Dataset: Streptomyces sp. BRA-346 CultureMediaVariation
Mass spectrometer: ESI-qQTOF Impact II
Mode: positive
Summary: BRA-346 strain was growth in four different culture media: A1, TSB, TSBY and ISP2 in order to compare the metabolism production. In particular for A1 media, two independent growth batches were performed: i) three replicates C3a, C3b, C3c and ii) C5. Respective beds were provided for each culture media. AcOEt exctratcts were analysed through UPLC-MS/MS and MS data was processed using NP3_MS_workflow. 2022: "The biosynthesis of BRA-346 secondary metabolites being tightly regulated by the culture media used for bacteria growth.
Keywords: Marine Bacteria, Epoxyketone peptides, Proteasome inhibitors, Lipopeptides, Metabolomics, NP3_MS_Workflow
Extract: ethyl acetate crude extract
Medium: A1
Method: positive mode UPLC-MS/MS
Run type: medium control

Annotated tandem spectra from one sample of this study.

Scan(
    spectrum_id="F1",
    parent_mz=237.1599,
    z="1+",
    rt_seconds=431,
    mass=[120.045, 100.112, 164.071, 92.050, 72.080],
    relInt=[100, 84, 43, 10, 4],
    ion=["C7H6NO+", "C6H14N+", "C9H10NO2+ loss of C4H11N", "C6H6N+", "C4H10N+"]
)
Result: Level 2: Procaine | C13H20N2O2 | [M+H]+ | O(CCN(CC)CC)C(=O)c1ccc(N)cc1. Class: Benzene and substituted derivatives.

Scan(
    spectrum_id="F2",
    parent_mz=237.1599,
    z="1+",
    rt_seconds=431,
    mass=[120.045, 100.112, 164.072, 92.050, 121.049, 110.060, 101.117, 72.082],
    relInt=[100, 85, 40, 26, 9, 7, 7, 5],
    ion=["C7H6NO+", "C6H14N+", "C9H10NO2+ loss of C4H11N", "C6H6N+", "", "", "", "C4H10N+"]
)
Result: [M+H]+ of Procaine (C13H20N2O2); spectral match. N(CC)(CC)CCOC(=O)c1ccc(N)cc1 A positional isomer or stereoisomer could give the same spectrum. Compound class: Benzenoids > Benzene and substituted derivatives.

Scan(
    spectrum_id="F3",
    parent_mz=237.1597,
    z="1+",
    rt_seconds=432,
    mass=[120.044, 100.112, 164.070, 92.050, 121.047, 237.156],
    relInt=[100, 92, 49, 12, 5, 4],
    ion=["C7H6NO+", "C6H14N+", "C9H10NO2+ loss of C4H11N", "C6H6N+", "", ""]
)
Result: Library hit: Procaine; C13H20N2O2; [M+H]+; CCN(CC)CCOC(=O)c1ccc(N)cc1. Class: Benzene and substituted derivatives.

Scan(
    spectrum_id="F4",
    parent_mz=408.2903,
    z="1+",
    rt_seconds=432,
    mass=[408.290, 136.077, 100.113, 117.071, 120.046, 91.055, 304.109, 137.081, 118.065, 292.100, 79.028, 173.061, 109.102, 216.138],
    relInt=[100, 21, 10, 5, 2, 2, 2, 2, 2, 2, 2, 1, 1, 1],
    ion=["precursor", "C8H10NO+", "C6H14N+", "C9H9+", "", "C7H7+", "", "", "C8H8N+", "", "", "C11H9O2+", "C8H13+", "C14H18NO+"]
)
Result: Level 4: C27H37NO2 | [M+H]+.

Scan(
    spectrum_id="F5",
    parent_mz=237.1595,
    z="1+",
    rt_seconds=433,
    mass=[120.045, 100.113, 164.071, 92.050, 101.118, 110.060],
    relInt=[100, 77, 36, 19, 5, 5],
    ion=["C7H6NO+", "C6H14N+", "C9H10NO2+ loss of C4H11N", "C6H6N+", "", ""]
)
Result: [M+H]+, C13H20N2O2, c1cc(N)ccc1C(=O)OCCN(CC)CC, Procaine [level 2]. Class: Benzenoids / Benzene and substituted derivatives.

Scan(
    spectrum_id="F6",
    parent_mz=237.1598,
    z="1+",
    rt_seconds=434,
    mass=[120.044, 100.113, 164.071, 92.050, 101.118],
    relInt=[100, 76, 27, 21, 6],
    ion=["C7H6NO+", "C6H14N+", "C9H10NO2+ loss of C4H11N", "C6H6N+", ""]
)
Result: Procaine, C13H20N2O2, [M+H]+, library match (level 2). SMILES CCN(CC)CCOC(=O)c1ccc(N)cc1. Class: Benzenoids / Benzene and substituted derivatives.

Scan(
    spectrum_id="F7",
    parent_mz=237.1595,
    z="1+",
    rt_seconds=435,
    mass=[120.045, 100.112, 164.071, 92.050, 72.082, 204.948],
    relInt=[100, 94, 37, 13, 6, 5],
    ion=["C7H6NO+", "C6H14N+", "C9H10NO2+ loss of C4H11N", "C6H6N+", "C4H10N+", ""]
)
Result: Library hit: Procaine; C13H20N2O2; [M+H]+; CCN(CC)CCOC(=O)c1ccc(N)cc1. Class: Benzene and substituted derivatives.

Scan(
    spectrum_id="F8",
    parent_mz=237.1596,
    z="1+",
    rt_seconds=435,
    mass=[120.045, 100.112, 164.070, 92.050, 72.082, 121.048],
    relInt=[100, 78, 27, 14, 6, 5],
    ion=["C7H6NO+", "C6H14N+", "C9H10NO2+ loss of C4H11N", "C6H6N+", "C4H10N+", ""]
)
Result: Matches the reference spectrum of Procaine. Formula C13H20N2O2, ion [M+H]+, structure CCN(CC)CCOC(=O)c1ccc(N)cc1. A positional isomer or stereoisomer could give the same spectrum. (Benzenoids > Benzene and substituted derivatives)

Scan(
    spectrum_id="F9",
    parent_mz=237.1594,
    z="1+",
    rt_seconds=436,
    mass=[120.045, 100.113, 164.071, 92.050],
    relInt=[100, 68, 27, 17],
    ion=["C7H6NO+", "C6H14N+", "C9H10NO2+ loss of C4H11N", "C6H6N+"]
)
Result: [M+H]+ of Procaine (C13H20N2O2); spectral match. CCN(CC)CCOC(=O)c1ccc(N)cc1. Class: Benzene and substituted derivatives.

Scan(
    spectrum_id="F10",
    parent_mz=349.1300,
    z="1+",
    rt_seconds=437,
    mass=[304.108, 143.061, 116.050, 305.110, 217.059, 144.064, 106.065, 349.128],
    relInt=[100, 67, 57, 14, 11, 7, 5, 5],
    ion=["C18H14N3O2+ loss of CH3NO", "C9H7N2+", "C8H6N+", "", "", "", "C7H8N+", "precursor"]
)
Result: Ion C19H17N4O3+, likely [M+H]+ of C19H16N4O3; structure open.

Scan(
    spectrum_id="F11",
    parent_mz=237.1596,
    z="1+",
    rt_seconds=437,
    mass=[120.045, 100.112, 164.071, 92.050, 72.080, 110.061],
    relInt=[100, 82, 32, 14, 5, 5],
    ion=["C7H6NO+", "C6H14N+", "C9H10NO2+ loss of C4H11N", "C6H6N+", "C4H10N+", "C6H8NO+"]
)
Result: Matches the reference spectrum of Procaine. Formula C13H20N2O2, ion [M+H]+, structure C(CN(CC)CC)OC(=O)c1ccc(N)cc1. Compound class: Benzenoids / Benzene and substituted derivatives.

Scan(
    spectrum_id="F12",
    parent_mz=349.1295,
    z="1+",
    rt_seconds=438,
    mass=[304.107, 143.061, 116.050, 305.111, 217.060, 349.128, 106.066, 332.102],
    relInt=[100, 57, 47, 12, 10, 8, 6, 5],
    ion=["C18H14N3O2+ loss of CH3NO", "C9H7N2+", "C8H6N+", "", "C11H9N2O3+", "precursor", "C7H8N+", ""]
)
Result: Ion C19H17N4O3+, likely [M+H]+ of C19H16N4O3; structure open.

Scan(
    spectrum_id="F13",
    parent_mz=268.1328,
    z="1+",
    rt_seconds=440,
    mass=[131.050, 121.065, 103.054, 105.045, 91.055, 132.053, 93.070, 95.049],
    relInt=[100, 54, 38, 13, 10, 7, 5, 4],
    ion=["C9H7O+", "C8H9O+", "C8H7+", "", "C7H7+", "", "C7H9+", "C6H7O+"]
)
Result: Ion formula C17H18NO2+; adduct and structure open. Likely class: Cinnamic acids and derivatives.

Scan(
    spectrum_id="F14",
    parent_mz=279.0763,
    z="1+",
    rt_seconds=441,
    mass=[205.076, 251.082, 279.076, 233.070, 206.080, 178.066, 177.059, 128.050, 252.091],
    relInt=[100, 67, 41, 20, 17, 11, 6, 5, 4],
    ion=["C14H9N2+ loss of C2H2O3", "C15H11N2O2+ loss of CO", "precursor", "", "", "C13H8N+", "", "C9H6N+", ""]
)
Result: Ion C16H11N2O3+, likely [M+H]+ of C16H10N2O3; structure open.
Structure candidates for C16H10N2O3 [M+H]+, most likely first: 1-(furan-3-yl)-9H-pyrido[3,4-b]indole-3-carboxylic acid, O=C(O)c1cc2c([nH]c3ccccc32)c(-c2ccoc2)n1 0.16 | Dehydroxymethylflazine, O=C(O)c1cc2c([nH]c3ccccc32)c(-c2ccco2)n1 0.15 | something else 0.69

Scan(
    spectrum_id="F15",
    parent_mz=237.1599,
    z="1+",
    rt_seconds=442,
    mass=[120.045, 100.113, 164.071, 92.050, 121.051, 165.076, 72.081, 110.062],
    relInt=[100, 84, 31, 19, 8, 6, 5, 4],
    ion=["C7H6NO+", "C6H14N+", "C9H10NO2+ loss of C4H11N", "C6H6N+", "", "", "C4H10N+", ""]
)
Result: Procaine, C13H20N2O2, [M+H]+, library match (level 2). SMILES CCN(CC)CCOC(=O)c1ccc(N)cc1. Belongs to Benzene and substituted derivatives.

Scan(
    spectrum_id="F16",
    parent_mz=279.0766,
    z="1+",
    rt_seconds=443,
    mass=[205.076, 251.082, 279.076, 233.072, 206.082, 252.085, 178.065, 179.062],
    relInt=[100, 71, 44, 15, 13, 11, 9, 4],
    ion=["C14H9N2+ loss of C2H2O3", "C15H11N2O2+ loss of CO", "precursor", "C15H9N2O+ loss of CH2O2", "", "", "", "C12H7N2+"]
)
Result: Ion C16H11N2O3+, likely [M+H]+ of C16H10N2O3; structure open.
Structure candidates for C16H10N2O3 [M+H]+, most likely first: 1-(furan-3-yl)-9H-pyrido[3,4-b]indole-3-carboxylic acid, O=C(O)c1cc2c([nH]c3ccccc32)c(-c2ccoc2)n1 0.16 | Dehydroxymethylflazine, O=C(O)c1cc2c([nH]c3ccccc32)c(-c2ccco2)n1 0.15 | something else 0.69

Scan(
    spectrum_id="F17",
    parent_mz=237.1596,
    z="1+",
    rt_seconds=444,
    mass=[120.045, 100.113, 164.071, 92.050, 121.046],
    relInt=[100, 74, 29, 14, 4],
    ion=["C7H6NO+", "C6H14N+", "C9H10NO2+ loss of C4H11N", "C6H6N+", ""]
)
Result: Procaine, C13H20N2O2, [M+H]+, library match (level 2). SMILES CCN(CC)CCOC(=O)c1ccc(N)cc1. Belongs to Benzenoids / Benzene and substituted derivatives.

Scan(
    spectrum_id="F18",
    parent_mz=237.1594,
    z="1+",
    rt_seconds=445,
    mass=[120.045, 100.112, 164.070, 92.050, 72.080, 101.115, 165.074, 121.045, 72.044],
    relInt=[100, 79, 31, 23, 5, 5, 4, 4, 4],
    ion=["C7H6NO+", "C6H14N+", "C9H10NO2+ loss of C4H11N", "C6H6N+", "C4H10N+", "", "", "", ""]
)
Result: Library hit: Procaine; C13H20N2O2; [M+H]+; CCN(CC)CCOC(=O)c1ccc(N)cc1. Belongs to Benzenoids > Benzene and substituted derivatives.

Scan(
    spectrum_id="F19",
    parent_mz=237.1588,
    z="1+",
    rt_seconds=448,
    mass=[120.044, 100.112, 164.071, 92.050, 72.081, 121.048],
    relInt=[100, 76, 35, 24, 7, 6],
    ion=["C7H6NO+", "C6H14N+", "C9H10NO2+ loss of C4H11N", "C6H6N+", "C4H10N+", ""]
)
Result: Procaine, C13H20N2O2, [M+H]+, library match (level 2). SMILES CCN(CC)CCOC(=O)c1ccc(N)cc1. Belongs to Benzenoids > Benzene and substituted derivatives.

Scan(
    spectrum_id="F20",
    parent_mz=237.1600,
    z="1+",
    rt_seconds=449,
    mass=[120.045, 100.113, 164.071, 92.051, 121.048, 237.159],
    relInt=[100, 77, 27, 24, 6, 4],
    ion=["C7H6NO+", "C6H14N+", "C9H10NO2+ loss of C4H11N", "C6H6N+", "", "precursor"]
)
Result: [M+H]+ of Procaine (C13H20N2O2); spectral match. CCN(CC)CCOC(=O)c1ccc(N)cc1. Belongs to Benzenoids > Benzene and substituted derivatives.

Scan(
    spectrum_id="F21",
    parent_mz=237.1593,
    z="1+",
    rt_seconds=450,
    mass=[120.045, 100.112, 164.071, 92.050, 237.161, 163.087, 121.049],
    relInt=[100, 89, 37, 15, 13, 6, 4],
    ion=["C7H6NO+", "C6H14N+", "C9H10NO2+ loss of C4H11N", "C6H6N+", "precursor", "", ""]
)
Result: C13H20N2O2, seen as [M+H]+. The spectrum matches Procaine, CCN(CC)CCOC(=O)c1ccc(N)cc1 (MSI level 2). Belongs to Benzenoids / Benzene and substituted derivatives.

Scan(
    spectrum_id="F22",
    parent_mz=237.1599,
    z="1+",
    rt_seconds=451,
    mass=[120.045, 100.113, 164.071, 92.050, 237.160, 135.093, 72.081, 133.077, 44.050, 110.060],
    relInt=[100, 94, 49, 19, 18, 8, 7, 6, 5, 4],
    ion=["C7H6NO+", "C6H14N+", "C9H10NO2+ loss of C4H11N", "C6H6N+", "precursor", "", "C4H10N+", "", "", "C6H8NO+"]
)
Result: Neutral formula C13H20N2O2 ([M+H]+); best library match Procaine, SMILES CCN(CC)CCOC(=O)c1ccc(N)cc1. Belongs to Benzenoids / Benzene and substituted derivatives.

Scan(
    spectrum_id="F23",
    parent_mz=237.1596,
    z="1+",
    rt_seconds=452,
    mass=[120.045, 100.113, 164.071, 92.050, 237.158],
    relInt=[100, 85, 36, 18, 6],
    ion=["C7H6NO+", "C6H14N+", "C9H10NO2+ loss of C4H11N", "C6H6N+", "precursor"]
)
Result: Procaine, C13H20N2O2, [M+H]+, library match (level 2). SMILES CCN(CC)CCOC(=O)c1ccc(N)cc1 No standard was run, so an isomer is possible. Compound class: Benzenoids > Benzene and substituted derivatives.

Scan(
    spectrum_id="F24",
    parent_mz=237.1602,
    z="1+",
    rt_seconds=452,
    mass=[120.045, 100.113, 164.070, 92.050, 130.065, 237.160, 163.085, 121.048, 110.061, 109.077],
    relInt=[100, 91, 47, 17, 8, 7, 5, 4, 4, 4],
    ion=["C7H6NO+", "C6H14N+", "C9H10NO2+ loss of C4H11N", "C6H6N+", "", "precursor", "", "", "", ""]
)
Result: [M+H]+ of Procaine (C13H20N2O2); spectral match. CCN(CC)CCOC(=O)c1ccc(N)cc1. Class: Benzenoids / Benzene and substituted derivatives.

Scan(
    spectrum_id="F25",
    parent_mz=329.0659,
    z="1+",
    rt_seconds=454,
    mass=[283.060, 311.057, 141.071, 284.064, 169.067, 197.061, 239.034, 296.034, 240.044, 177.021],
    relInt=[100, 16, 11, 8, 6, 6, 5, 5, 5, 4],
    ion=["C16H11O5+ loss of CH2O2", "C17H11O6+ loss of H2O", "C11H9+", "", "", "C13H9O2+", "", "", "", ""]
)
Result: Ion C17H13O7+, likely [M+H]+ of C17H12O7; structure open.

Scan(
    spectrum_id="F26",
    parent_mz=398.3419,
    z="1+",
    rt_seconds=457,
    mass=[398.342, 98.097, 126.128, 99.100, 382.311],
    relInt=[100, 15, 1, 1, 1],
    ion=["precursor", "C6H12N+", "C8H16N+", "", "C26H40NO+ loss of CH4"]
)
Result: [M+H]+, C27H43NO, CC1CCC2C(C)C3C(CC4C5CC=C6CC(O)CCC6(C)C5CCC43C)N2C1, Solanidine [level 2]. Belongs to Lipids and lipid-like molecules > Steroids and steroid derivatives.

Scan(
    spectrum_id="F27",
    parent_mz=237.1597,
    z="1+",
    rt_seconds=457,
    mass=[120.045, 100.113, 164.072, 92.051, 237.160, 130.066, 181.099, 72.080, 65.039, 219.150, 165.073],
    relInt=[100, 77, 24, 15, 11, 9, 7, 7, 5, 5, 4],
    ion=["C7H6NO+", "C6H14N+", "C9H10NO2+ loss of C4H11N", "", "precursor", "", "", "C4H10N+", "C5H5+", "", ""]
)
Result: Procaine, C13H20N2O2, [M+H]+, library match (level 2). SMILES CCN(CC)CCOC(=O)c1ccc(N)cc1. Class: Benzenoids > Benzene and substituted derivatives.

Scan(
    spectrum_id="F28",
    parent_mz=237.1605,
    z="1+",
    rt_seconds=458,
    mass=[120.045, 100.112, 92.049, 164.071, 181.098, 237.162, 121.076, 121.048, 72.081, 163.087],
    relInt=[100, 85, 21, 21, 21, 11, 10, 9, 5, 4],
    ion=["C7H6NO+", "C6H14N+", "C6H6N+", "C9H10NO2+ loss of C4H11N", "", "precursor", "", "", "C4H10N+", ""]
)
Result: C13H20N2O2, seen as [M+H]+. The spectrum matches Procaine, c1cc(C(=O)OCCN(CC)CC)ccc1N (MSI level 2). (Benzenoids > Benzene and substituted derivatives)

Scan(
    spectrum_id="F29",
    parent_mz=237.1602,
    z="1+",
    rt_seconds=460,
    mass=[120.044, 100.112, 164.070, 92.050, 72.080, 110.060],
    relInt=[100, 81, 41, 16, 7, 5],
    ion=["C7H6NO+", "C6H14N+", "C9H10NO2+ loss of C4H11N", "C6H6N+", "C4H10N+", "C6H8NO+"]
)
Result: Procaine, C13H20N2O2, [M+H]+, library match (level 2). SMILES CCN(CC)CCOC(=O)c1ccc(N)cc1. Belongs to Benzene and substituted derivatives.

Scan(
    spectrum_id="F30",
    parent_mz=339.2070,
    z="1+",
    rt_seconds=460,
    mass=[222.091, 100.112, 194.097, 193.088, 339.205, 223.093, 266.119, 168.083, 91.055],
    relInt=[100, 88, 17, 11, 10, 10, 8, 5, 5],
    ion=["C15H12NO+", "C6H14N+", "C14H12N+", "C14H11N+•", "precursor", "", "C17H16NO2+ loss of C4H11N", "", "C7H7+"]
)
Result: Ion C21H27N2O2+, likely [M+H]+ of C21H26N2O2; structure open.
Structure candidates for C21H26N2O2 [M+H]+, most likely first: 2-(diethylamino)ethyl 9-ethylcarbazole-3-carboxylate, CCN(CC)CCOC(=O)c1ccc2c(c1)c1ccccc1n2CC 0.21 | something else 0.79

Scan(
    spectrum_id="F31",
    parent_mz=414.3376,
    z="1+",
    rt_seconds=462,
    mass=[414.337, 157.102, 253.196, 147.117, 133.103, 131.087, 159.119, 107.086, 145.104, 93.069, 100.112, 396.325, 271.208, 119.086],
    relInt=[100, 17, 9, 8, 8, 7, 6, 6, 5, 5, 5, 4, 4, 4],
    ion=["precursor", "C12H13+", "C19H25+", "C11H15+", "C10H13+", "", "", "C8H11+", "", "C7H9+", "", "", "C19H27O+", "C9H11+"]
)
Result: C27H43NO2, [M+H]+: Solasodine or an isomer (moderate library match). CC1CCC2(NC1)OC1CC3C4CC=C5CC(O)CCC5(C)C4CCC3(C)C1C2C. Class: Steroids and steroid derivatives.

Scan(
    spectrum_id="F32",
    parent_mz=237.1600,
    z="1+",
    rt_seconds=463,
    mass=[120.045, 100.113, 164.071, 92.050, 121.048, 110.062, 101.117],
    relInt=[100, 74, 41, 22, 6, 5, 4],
    ion=["C7H6NO+", "C6H14N+", "C9H10NO2+ loss of C4H11N", "C6H6N+", "", "", ""]
)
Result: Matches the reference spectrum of Procaine. Formula C13H20N2O2, ion [M+H]+, structure CCN(CC)CCOC(=O)c1ccc(N)cc1. Class: Benzene and substituted derivatives.

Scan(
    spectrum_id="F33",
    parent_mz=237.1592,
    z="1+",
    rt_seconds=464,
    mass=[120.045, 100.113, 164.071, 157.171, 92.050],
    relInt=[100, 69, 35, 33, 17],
    ion=["C7H6NO+", "C6H14N+", "C9H10NO2+ loss of C4H11N", "", "C6H6N+"]
)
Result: Neutral formula C13H20N2O2 ([M+H]+); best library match Procaine, SMILES CCN(CC)CCOC(=O)c1ccc(N)cc1. Class: Benzenoids > Benzene and substituted derivatives.
